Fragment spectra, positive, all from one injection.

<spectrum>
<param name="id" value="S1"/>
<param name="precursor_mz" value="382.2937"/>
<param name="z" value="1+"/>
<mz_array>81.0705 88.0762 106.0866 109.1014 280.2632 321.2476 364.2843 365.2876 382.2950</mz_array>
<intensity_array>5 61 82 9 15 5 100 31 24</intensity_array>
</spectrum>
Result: The ion is C22H40NO4+. Class: Fatty Acyls. Estimated probability 1.00. tR 292 s.
Peaks:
  m/z 81.0705 C6H9+
  m/z 88.0762 C4H10NO+
  m/z 106.0866 C4H12NO2+
  m/z 109.1014 C8H13+
  m/z 280.2632 C18H34NO+ (C4H6O3 lost)
  m/z 364.2843 C22H38NO3+ (H2O lost)
  m/z 382.2950 C22H40NO4+ precursor

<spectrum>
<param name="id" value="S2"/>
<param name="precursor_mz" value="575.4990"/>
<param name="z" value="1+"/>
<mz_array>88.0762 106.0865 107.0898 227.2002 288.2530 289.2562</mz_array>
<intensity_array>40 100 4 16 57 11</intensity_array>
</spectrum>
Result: The ion is C32H67N2O6+. Class: Fatty Acyls. Estimated probability 0.99. tR 293 s.
Peaks:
  m/z 88.0762 C4H10NO+
  m/z 106.0865 C4H12NO2+
  m/z 227.2002 C14H27O2+
  m/z 288.2530 C16H34NO3+

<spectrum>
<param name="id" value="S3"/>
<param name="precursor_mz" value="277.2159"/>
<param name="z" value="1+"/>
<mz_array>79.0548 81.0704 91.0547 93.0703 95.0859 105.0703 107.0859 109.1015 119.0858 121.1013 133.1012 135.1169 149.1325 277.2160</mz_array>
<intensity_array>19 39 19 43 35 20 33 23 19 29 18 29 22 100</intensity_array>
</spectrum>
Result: The ion is C18H29O2+. Estimated probability 1.00. tR 297 s.
Peaks:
  m/z 79.0548 C6H7+ (C12H22O2 lost)
  m/z 81.0704 C6H9+ (C12H20O2 lost)
  m/z 91.0547 C7H7+ (C11H22O2 lost)
  m/z 93.0703 C7H9+ (C11H20O2 lost)
  m/z 95.0859 C7H11+ (C11H18O2 lost)
  m/z 105.0703 C8H9+ (C10H20O2 lost)
  m/z 107.0859 C8H11+ (C10H18O2 lost)
  m/z 109.1015 C8H13+ (C10H16O2 lost)
  m/z 119.0858 C9H11+ (C9H18O2 lost)
  m/z 121.1013 C9H13+ (C9H16O2 lost)
  m/z 133.1012 C10H13+ (C8H16O2 lost)
  m/z 135.1169 C10H15+ (C8H14O2 lost)
  m/z 149.1325 C11H17+ (C7H12O2 lost)
  m/z 277.2160 C18H29O2+ precursor

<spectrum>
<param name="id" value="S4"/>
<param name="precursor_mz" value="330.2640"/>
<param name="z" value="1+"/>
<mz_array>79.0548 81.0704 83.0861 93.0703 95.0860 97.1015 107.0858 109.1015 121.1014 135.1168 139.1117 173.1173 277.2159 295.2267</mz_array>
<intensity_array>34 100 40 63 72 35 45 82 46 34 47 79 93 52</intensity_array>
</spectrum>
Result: Ion C18H36NO4+, likely [M+NH4]+ of C18H32O4; structure open. Estimated probability 0.96. tR 298 s.
Peaks:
  m/z 79.0548 C6H7+
  m/z 81.0704 C6H9+
  m/z 83.0861 C6H11+
  m/z 93.0703 C7H9+
  m/z 95.0860 C7H11+
  m/z 97.1015 C7H13+
  m/z 107.0858 C8H11+
  m/z 109.1015 C8H13+
  m/z 121.1014 C9H13+
  m/z 135.1168 C10H15+ (C8H21NO4 lost)
  m/z 139.1117 C9H15O+ (C9H21NO3 lost)
  m/z 173.1173 C9H17O3+ (C9H19NO lost)
  m/z 277.2159 C18H29O2+ (2 H2O + NH3 lost)
  m/z 295.2267 C18H31O3+ (H2O + NH3 lost)

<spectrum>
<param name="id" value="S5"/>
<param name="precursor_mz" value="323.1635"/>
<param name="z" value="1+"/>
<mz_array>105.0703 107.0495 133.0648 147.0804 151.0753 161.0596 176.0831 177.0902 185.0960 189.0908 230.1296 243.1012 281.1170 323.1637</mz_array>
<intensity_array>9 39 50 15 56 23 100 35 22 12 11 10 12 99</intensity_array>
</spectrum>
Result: Level 4: C21H23O3+. tR 298 s.
Peaks:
  m/z 105.0703 C8H9+
  m/z 107.0495 C7H7O+
  m/z 133.0648 C9H9O+ (C12H14O2 lost)
  m/z 147.0804 C10H11O+ (C11H12O2 lost)
  m/z 151.0753 C9H11O2+ (C12H12O lost)
  m/z 161.0596 C10H9O2+ (C11H14O lost)
  m/z 176.0831 C11H12O2+•
  m/z 185.0960 C13H13O+ (C8H10O2 lost)
  m/z 189.0908 C12H13O2+ (C9H10O lost)
  m/z 230.1296 C15H18O2+•
  m/z 243.1012 C15H15O3+ (C6H8 lost)
  m/z 281.1170 C18H17O3+ (C3H6 lost)
  m/z 323.1637 C21H23O3+ precursor

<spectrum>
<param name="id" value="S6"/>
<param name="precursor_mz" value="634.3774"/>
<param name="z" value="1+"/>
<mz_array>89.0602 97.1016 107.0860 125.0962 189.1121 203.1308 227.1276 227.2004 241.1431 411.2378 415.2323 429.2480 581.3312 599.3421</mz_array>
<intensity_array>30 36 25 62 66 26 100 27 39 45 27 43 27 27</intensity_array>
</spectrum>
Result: The ion is C31H56NO12+. Estimated probability 0.99. tR 300 s.
Peaks:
  m/z 89.0602 C4H9O2+
  m/z 97.1016 C7H13+
  m/z 107.0860 C8H11+
  m/z 125.0962 C8H13O+
  m/z 189.1121 C9H17O4+
  m/z 203.1308 C13H17NO+•
  m/z 227.1276 C12H19O4+
  m/z 227.2004 C14H27O2+
  m/z 241.1431 C13H21O4+
  m/z 411.2378 C22H35O7+
  m/z 415.2323 C21H35O8+
  m/z 429.2480 C22H37O8+
  m/z 581.3312 C31H49O10+ (2 H2O + NH3 lost)
  m/z 599.3421 C31H51O11+ (H2O + NH3 lost)

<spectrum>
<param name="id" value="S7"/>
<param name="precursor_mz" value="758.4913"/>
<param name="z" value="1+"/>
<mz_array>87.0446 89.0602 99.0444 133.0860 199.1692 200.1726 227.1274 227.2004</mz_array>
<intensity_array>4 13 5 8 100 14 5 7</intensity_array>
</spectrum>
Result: Ion C36H72NO15+, likely [M+NH4]+ of C36H68O15; structure open. Estimated probability 0.94. tR 305 s.
Peaks:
  m/z 87.0446 C4H7O2+
  m/z 89.0602 C4H9O2+
  m/z 99.0444 C5H7O2+
  m/z 133.0860 C6H13O3+
  m/z 199.1692 C12H23O2+
  m/z 227.1274 C12H19O4+
  m/z 227.2004 C14H27O2+
Ranked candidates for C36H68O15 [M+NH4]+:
  CCCCCCCCCC(=O)OCCOCCOCCOCCOCCOCCOCCOCCOCCOCCOC(=O)CCCCC(=O)O 43%
  none of these 57%

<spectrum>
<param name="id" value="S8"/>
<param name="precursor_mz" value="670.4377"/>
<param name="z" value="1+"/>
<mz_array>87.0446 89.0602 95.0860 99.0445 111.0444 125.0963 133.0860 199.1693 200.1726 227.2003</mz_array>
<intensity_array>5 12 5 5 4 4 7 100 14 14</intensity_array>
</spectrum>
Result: Ion C32H64NO13+, likely [M+NH4]+ of C32H60O13; structure open. Class: Furofurans. Estimated probability 0.92. tR 305 s.
Peaks:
  m/z 87.0446 C4H7O2+
  m/z 89.0602 C4H9O2+
  m/z 95.0860 C7H11+
  m/z 99.0445 C5H7O2+
  m/z 111.0444 C6H7O2+
  m/z 125.0963 C8H13O+
  m/z 133.0860 C6H13O3+
  m/z 199.1693 C12H23O2+
  m/z 227.2003 C14H27O2+
Ranked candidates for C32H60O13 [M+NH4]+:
  CCCCCCCCCC(=O)OCCOCCOCCOCCOCCOCCOCCOCCOC(=O)CCCCC(=O)O 8%
  CCCCCCCCCC(=O)OCCOCCOCCOCCOCCOCCOCCOCCOC1COC2C(O)COC12 (in silico) 5%
  none of these 87%

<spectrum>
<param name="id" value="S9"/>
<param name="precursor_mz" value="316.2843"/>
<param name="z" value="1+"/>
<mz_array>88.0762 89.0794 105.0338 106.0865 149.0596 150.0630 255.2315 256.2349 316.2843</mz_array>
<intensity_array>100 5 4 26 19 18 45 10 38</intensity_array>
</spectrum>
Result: Level 3: related to the [M+H]+ ion of Lauryl diethanolamide, CCCCCCCCCCCC(=O)N(CCO)CCO, with +C2H4 (+28.0313 Da). 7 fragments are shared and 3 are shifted. That gives C18H37NO3 ([M+H]+). The link is tentative. tR 308 s.
Peaks:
  m/z 88.0762 C4H10NO+
  m/z 106.0865 C4H12NO2+
  m/z 255.2315 C16H31O2+ (C2H7NO lost)
  m/z 316.2843 C18H38NO3+ precursor

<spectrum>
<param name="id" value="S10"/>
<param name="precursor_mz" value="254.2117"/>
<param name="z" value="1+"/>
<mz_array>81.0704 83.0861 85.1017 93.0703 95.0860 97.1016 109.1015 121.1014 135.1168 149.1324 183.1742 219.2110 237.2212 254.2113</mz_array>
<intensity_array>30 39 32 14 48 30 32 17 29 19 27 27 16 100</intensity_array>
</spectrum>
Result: Tentative composition C15H28NO2+. Estimated probability 0.90. tR 311 s.
Peaks:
  m/z 81.0704 C6H9+ (C9H19NO2 lost)
  m/z 83.0861 C6H11+ (C9H17NO2 lost)
  m/z 85.1017 C6H13+ (C9H15NO2 lost)
  m/z 93.0703 C7H9+ (C8H19NO2 lost)
  m/z 95.0860 C7H11+ (C8H17NO2 lost)
  m/z 97.1016 C7H13+ (C8H15NO2 lost)
  m/z 109.1015 C8H13+ (C7H15NO2 lost)
  m/z 121.1014 C9H13+ (C6H15NO2 lost)
  m/z 135.1168 C10H15+ (C5H13NO2 lost)
  m/z 149.1324 C11H17+ (C4H11NO2 lost)
  m/z 183.1742 C12H23O+ (C3H5NO lost)
  m/z 254.2113 C15H28NO2+ precursor

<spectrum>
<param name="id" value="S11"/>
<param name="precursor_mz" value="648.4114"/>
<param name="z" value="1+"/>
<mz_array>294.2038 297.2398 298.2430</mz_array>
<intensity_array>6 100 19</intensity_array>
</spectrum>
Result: Unknown. tR 313 s.

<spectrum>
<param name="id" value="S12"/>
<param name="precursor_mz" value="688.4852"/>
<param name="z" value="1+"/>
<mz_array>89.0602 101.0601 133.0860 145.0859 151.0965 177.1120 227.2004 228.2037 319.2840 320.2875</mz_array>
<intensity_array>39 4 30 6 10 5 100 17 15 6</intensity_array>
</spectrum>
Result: Ion C33H70NO13+, likely [M+NH4]+ of C33H66O13; structure open. Estimated probability 0.96. tR 314 s.
Peaks:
  m/z 89.0602 C4H9O2+
  m/z 101.0601 C5H9O2+
  m/z 133.0860 C6H13O3+
  m/z 145.0859 C7H13O3+
  m/z 151.0965 C6H15O4+
  m/z 177.1120 C8H17O4+
  m/z 227.2004 C14H27O2+
  m/z 319.2840 C18H39O4+
Ranked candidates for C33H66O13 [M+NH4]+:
  CCCCCCCCCCCC(=O)OCCOCCOCCOCCOCCOCC(O)COCCOCCOCCOCCO (in silico) 9%
  CCCCCCCCCCCC(=O)OCCOCCOCCOCCOCCOCCOCCOCCOCCOCC(O)CO (in silico) 5%
  none of these 86%

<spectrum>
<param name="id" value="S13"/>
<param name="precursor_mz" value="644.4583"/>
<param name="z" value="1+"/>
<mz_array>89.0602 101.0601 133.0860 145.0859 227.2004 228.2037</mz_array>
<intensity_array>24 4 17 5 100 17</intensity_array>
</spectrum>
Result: Ion C31H66NO12+, likely [M+NH4]+ of C31H62O12; structure open. Estimated probability 0.98. tR 315 s.
Peaks:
  m/z 89.0602 C4H9O2+
  m/z 101.0601 C5H9O2+
  m/z 133.0860 C6H13O3+
  m/z 145.0859 C7H13O3+
  m/z 227.2004 C14H27O2+
Ranked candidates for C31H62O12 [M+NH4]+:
  CCCCCCCCCCCC(=O)OCCOCCOCCOCCOCCOCCOCCOCCOCC(O)CO 21%
  CCCCCCCCCCCC(=O)OCCOCCOCCOCCOCC(O)COCCOCCOCCOCCO (in silico) 6%
  CCCCCCCCCCCC(=O)OCCOCC(O)COCCOCCOCCOCCOCCOCCOCCO (in silico) 5%
  none of these 68%

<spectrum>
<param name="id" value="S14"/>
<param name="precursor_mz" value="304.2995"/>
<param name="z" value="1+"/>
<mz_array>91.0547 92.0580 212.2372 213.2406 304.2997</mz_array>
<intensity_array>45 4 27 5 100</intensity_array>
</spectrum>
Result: The ion is C21H38N+. Class: Benzene and substituted derivatives. Estimated probability 1.00. tR 317 s.
Peaks:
  m/z 91.0547 C7H7+
  m/z 212.2372 C14H30N+ (C7H8 lost)
  m/z 304.2997 C21H38N+ precursor

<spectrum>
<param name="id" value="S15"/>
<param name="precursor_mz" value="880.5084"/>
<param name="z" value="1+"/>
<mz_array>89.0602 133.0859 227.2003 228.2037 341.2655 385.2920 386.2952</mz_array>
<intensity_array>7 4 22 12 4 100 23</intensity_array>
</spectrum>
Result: No confident match or formula. tR 319 s.

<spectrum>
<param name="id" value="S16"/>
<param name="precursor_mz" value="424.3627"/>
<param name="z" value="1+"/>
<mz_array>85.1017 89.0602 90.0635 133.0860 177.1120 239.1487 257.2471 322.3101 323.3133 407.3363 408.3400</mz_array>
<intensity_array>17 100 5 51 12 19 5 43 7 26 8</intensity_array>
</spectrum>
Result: The ion is C22H50NO6+. Class: Organooxygen compounds. Estimated probability 1.00. tR 320 s.
Peaks:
  m/z 85.1017 C6H13+
  m/z 239.1487 C10H23O6+ (C12H27N lost)
  m/z 322.3101 C21H40NO+ (CH10O5 lost)
  m/z 407.3363 C22H47O6+ (NH3 lost)

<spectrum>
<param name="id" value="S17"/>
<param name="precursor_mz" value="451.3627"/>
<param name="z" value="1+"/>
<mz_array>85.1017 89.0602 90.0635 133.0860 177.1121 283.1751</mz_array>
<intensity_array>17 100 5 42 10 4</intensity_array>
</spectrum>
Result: The ion is C24H51O7+. Class: Organooxygen compounds. Estimated probability 1.00. tR 322 s.
Peaks:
  m/z 85.1017 C6H13+
  m/z 283.1751 C12H27O7+ (C12H24 lost)

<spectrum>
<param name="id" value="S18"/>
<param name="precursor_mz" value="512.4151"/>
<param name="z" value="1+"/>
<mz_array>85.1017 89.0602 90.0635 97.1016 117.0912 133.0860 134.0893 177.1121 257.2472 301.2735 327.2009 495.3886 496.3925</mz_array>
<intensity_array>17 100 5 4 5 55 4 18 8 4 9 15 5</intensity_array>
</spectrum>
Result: The ion is C26H58NO8+. Class: Organooxygen compounds. Estimated probability 0.99. tR 326 s.
Peaks:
  m/z 85.1017 C6H13+
  m/z 89.0602 C4H9O2+
  m/z 97.1016 C7H13+
  m/z 117.0912 C6H13O2+
  m/z 133.0860 C6H13O3+
  m/z 177.1121 C8H17O4+
  m/z 257.2472 C16H33O2+
  m/z 327.2009 C14H31O8+ (C12H27N lost)
  m/z 495.3886 C26H55O8+ (NH3 lost)

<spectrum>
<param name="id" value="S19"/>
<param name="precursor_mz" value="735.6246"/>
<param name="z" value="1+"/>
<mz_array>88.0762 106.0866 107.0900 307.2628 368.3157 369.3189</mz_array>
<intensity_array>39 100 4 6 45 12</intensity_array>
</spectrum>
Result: The ion is C44H83N2O6+. Class: Fatty Acyls. Estimated probability 0.99. tR 326 s.
Peaks:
  m/z 88.0762 C4H10NO+
  m/z 106.0866 C4H12NO2+
  m/z 307.2628 C20H35O2+
  m/z 368.3157 C22H42NO3+

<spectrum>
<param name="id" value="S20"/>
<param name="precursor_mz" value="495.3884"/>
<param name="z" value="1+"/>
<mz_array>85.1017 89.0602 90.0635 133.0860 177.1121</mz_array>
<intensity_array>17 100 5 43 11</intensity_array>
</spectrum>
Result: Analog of Laureth-5 (CCCCCCCCCCCCOCCOCCOCCOCCOCCO); mass difference +88.0524, +C4H8O2. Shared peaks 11, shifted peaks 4. Ion C26H55O8+, neutral C26H54O8. The formula is firmer than the structure. May be an in-source fragment of S18. tR 327 s.
Peaks:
  m/z 85.1017 C6H13+
  m/z 89.0602 C4H9O2+
  m/z 133.0860 C6H13O3+
  m/z 177.1121 C8H17O4+

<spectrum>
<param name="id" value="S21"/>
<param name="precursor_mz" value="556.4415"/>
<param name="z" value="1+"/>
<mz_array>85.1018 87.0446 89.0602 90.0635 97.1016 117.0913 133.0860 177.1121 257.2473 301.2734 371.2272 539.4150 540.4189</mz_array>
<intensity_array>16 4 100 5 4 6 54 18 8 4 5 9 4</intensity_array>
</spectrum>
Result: The ion is C28H62NO9+. Class: Organooxygen compounds. Estimated probability 1.00. tR 327 s.
Peaks:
  m/z 85.1018 C6H13+
  m/z 87.0446 C4H7O2+
  m/z 89.0602 C4H9O2+
  m/z 97.1016 C7H13+
  m/z 117.0913 C6H13O2+
  m/z 133.0860 C6H13O3+
  m/z 177.1121 C8H17O4+
  m/z 257.2473 C16H33O2+
  m/z 301.2734 C18H37O3+
  m/z 371.2272 C16H35O9+ (C12H27N lost)
  m/z 539.4150 C28H59O9+ (NH3 lost)

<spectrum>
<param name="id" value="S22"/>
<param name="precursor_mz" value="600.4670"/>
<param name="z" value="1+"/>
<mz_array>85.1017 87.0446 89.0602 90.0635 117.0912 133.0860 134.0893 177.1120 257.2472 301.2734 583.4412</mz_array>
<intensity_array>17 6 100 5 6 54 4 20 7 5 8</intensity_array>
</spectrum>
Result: The ion is C30H66NO10+. Class: Organooxygen compounds. Estimated probability 1.00. tR 327 s.
Peaks:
  m/z 85.1017 C6H13+
  m/z 87.0446 C4H7O2+
  m/z 89.0602 C4H9O2+
  m/z 117.0912 C6H13O2+
  m/z 133.0860 C6H13O3+
  m/z 177.1120 C8H17O4+
  m/z 257.2472 C16H33O2+
  m/z 301.2734 C18H37O3+
  m/z 583.4412 C30H63O10+ (NH3 lost)

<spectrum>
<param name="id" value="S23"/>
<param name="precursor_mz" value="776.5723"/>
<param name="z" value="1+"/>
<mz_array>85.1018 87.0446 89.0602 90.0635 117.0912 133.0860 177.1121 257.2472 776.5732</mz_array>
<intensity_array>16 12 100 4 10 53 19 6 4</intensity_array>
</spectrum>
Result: Ion C38H82NO14+, likely [M+NH4]+ of C38H78O14; structure open. Class: Organooxygen compounds. Estimated probability 0.91. tR 328 s.
Peaks:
  m/z 85.1018 C6H13+
  m/z 87.0446 C4H7O2+
  m/z 89.0602 C4H9O2+
  m/z 117.0912 C6H13O2+
  m/z 133.0860 C6H13O3+
  m/z 177.1121 C8H17O4+
  m/z 257.2472 C16H33O2+
  m/z 776.5732 C38H82NO14+ precursor
Ranked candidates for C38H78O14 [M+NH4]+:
  CCCCCCCCCCCCOCCOCCOCCOCCOCCOCCOCCOCCOCCOCCOCCOCCOCCO 30%
  none of these 70%

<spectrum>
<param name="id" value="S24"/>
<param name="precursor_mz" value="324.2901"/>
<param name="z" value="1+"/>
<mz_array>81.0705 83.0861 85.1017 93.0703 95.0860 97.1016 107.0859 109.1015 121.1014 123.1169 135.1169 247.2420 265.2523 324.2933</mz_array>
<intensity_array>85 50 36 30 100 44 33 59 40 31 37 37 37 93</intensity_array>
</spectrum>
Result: The ion is C20H38NO2+. Estimated probability 0.99. tR 330 s.
Peaks:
  m/z 81.0705 C6H9+
  m/z 83.0861 C6H11+
  m/z 85.1017 C6H13+
  m/z 93.0703 C7H9+
  m/z 95.0860 C7H11+
  m/z 97.1016 C7H13+
  m/z 107.0859 C8H11+
  m/z 109.1015 C8H13+
  m/z 121.1014 C9H13+
  m/z 123.1169 C9H15+
  m/z 135.1169 C10H15+ (C10H23NO2 lost)
  m/z 247.2420 C18H31+ (C2H7NO2 lost)
  m/z 265.2523 C18H33O+ (C2H5NO lost)
  m/z 324.2933 C20H38NO2+ precursor

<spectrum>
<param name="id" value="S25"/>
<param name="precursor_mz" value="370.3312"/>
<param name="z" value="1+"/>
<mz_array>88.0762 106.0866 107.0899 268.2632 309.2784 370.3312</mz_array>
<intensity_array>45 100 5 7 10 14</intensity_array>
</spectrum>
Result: Tentative: FA 18:1 amide of diethanolamine (C22H43NO3, [M+H]+). (N-acyl amide). tR 334 s.
Peaks:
  m/z 88.0762 C4H10NO+
  m/z 106.0866 C4H12NO2+
  m/z 309.2784 C20H37O2+ (C2H7NO lost)
  m/z 370.3312 C22H44NO3+ precursor

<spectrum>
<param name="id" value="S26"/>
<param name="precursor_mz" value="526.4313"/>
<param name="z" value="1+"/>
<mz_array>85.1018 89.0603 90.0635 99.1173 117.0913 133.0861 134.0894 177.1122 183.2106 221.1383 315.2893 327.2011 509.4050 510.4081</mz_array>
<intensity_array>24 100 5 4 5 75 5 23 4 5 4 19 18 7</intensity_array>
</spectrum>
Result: Ion C27H60NO8+, likely [M+NH4]+ of C27H56O8; structure open. Estimated probability 0.95. tR 334 s.
Peaks:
  m/z 85.1018 C6H13+
  m/z 99.1173 C7H15+
  m/z 117.0913 C6H13O2+
  m/z 183.2106 C13H27+
  m/z 327.2011 C14H31O8+ (C13H29N lost)
  m/z 509.4050 C27H57O8+ (NH3 lost)
Ranked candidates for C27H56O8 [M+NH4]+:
  CCCCCCCCCCCCCOCCOCCOCCOCCOCCOCCOCCO 19%
  CCCCCCCCCCCC(C)OCCOCCOCCOCCOCCOCCOCCO (in silico) 10%
  none of these 71%

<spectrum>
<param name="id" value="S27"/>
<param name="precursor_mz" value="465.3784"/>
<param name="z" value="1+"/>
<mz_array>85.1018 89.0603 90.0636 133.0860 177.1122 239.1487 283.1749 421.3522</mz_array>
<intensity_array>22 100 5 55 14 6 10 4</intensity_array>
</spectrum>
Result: Ion C25H53O7+, likely [M+H]+ of C25H52O7; structure open. Class: Organooxygen compounds. Estimated probability 0.99. tR 336 s.
Peaks:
  m/z 85.1018 C6H13+
  m/z 239.1487 C10H23O6+
  m/z 283.1749 C12H27O7+ (C13H26 lost)
  m/z 421.3522 C23H49O6+ (C2H4O lost)
Ranked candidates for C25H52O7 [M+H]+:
  CCCCCCCCCCCCCOCCOCCOCCOCCOCCOCCO 30%
  CC(C)CCCCCCCCCCOCCOCCOCCOCCOCCOCCO 5%
  none of these 65%

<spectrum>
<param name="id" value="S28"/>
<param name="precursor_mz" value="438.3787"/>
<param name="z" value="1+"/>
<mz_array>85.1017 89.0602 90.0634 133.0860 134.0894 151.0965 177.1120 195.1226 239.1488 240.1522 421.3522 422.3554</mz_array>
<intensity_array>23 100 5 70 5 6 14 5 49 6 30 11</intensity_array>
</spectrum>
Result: Ion C23H52NO6+, likely [M+NH4]+ of C23H48O6; structure open. Class: Organooxygen compounds. Estimated probability 0.99. tR 337 s.
Peaks:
  m/z 85.1017 C6H13+
  m/z 151.0965 C6H15O4+
  m/z 195.1226 C8H19O5+
  m/z 239.1488 C10H23O6+ (C13H29N lost)
  m/z 421.3522 C23H49O6+ (NH3 lost)
Ranked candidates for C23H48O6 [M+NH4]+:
  2-[2-[2-[2-(2-tridecoxyethoxy)ethoxy]ethoxy]ethoxy]ethanol, CCCCCCCCCCCCCOCCOCCOCCOCCOCCO 30%
  none of these 70%

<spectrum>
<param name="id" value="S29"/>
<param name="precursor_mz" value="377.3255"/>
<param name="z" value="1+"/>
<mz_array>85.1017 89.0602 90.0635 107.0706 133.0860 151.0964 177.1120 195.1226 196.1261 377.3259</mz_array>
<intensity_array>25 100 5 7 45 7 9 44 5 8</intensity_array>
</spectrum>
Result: The ion is C21H45O5+. Class: Organooxygen compounds. Estimated probability 1.00. tR 337 s.
Peaks:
  m/z 85.1017 C6H13+
  m/z 107.0706 C4H11O3+
  m/z 151.0964 C6H15O4+
  m/z 195.1226 C8H19O5+ (C13H26 lost)
  m/z 377.3259 C21H45O5+ precursor

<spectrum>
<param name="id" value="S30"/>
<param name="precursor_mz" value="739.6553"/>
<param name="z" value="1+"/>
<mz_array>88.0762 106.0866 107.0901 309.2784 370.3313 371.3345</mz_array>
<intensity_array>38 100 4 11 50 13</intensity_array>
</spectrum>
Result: The ion is C44H87N2O6+. Estimated probability 1.00. tR 337 s.
Peaks:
  m/z 88.0762 C4H10NO+
  m/z 106.0866 C4H12NO2+
  m/z 309.2784 C20H37O2+
  m/z 370.3313 C22H44NO3+

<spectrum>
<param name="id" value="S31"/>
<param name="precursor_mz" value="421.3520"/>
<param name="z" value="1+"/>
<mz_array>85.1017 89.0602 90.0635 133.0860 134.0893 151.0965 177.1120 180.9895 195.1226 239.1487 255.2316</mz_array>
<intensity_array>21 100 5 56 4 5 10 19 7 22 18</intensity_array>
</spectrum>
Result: Ion C23H49O6+, likely [M+H]+ of C23H48O6; structure open. Class: Organooxygen compounds. Estimated probability 0.99. tR 338 s.
Peaks:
  m/z 85.1017 C6H13+
  m/z 151.0965 C6H15O4+
  m/z 195.1226 C8H19O5+
  m/z 239.1487 C10H23O6+ (C13H26 lost)
Ranked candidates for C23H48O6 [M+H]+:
  2-[2-[2-[2-(2-tridecoxyethoxy)ethoxy]ethoxy]ethoxy]ethanol, CCCCCCCCCCCCCOCCOCCOCCOCCOCCO 30%
  none of these 70%

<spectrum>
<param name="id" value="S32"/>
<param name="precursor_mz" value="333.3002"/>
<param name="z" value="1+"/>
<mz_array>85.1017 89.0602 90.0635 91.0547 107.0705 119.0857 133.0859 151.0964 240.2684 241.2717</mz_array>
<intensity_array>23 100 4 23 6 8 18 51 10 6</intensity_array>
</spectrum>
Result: The ion is C19H41O4+. Estimated probability 1.00. tR 339 s.
Peaks:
  m/z 85.1017 C6H13+
  m/z 91.0547 C7H7+
  m/z 107.0705 C4H11O3+
  m/z 119.0857 C9H11+
  m/z 151.0964 C6H15O4+ (C13H26 lost)

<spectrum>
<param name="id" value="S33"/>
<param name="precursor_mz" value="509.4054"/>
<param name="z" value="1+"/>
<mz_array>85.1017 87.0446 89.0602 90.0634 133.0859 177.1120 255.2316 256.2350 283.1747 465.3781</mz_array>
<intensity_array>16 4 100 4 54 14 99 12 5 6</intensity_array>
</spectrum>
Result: Ion C27H57O8+, likely [M+H]+ of C27H56O8; structure open. Class: Organooxygen compounds. Estimated probability 0.93. tR 339 s.
Peaks:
  m/z 85.1017 C6H13+
  m/z 87.0446 C4H7O2+
  m/z 255.2316 C16H31O2+
  m/z 283.1747 C12H27O7+
  m/z 465.3781 C25H53O7+ (C2H4O lost)
Ranked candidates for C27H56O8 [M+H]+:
  CCCCCCCCCCCCCOCCOCCOCCOCCOCCOCCOCCO 11%
  CC(C)CCCCCCCCCCOCCOCCOCCOCCOCCOCCOCCO 5%
  none of these 84%

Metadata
Organism or sample type: Homo sapiens
Mass spectrometer: Q Exactive
Preparation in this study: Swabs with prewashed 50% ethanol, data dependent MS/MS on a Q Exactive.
Material: skin or object surface swab
Extract: 50% ethanol swab
Project: MS Group 4 Person 4.1 through 4.4
Accession: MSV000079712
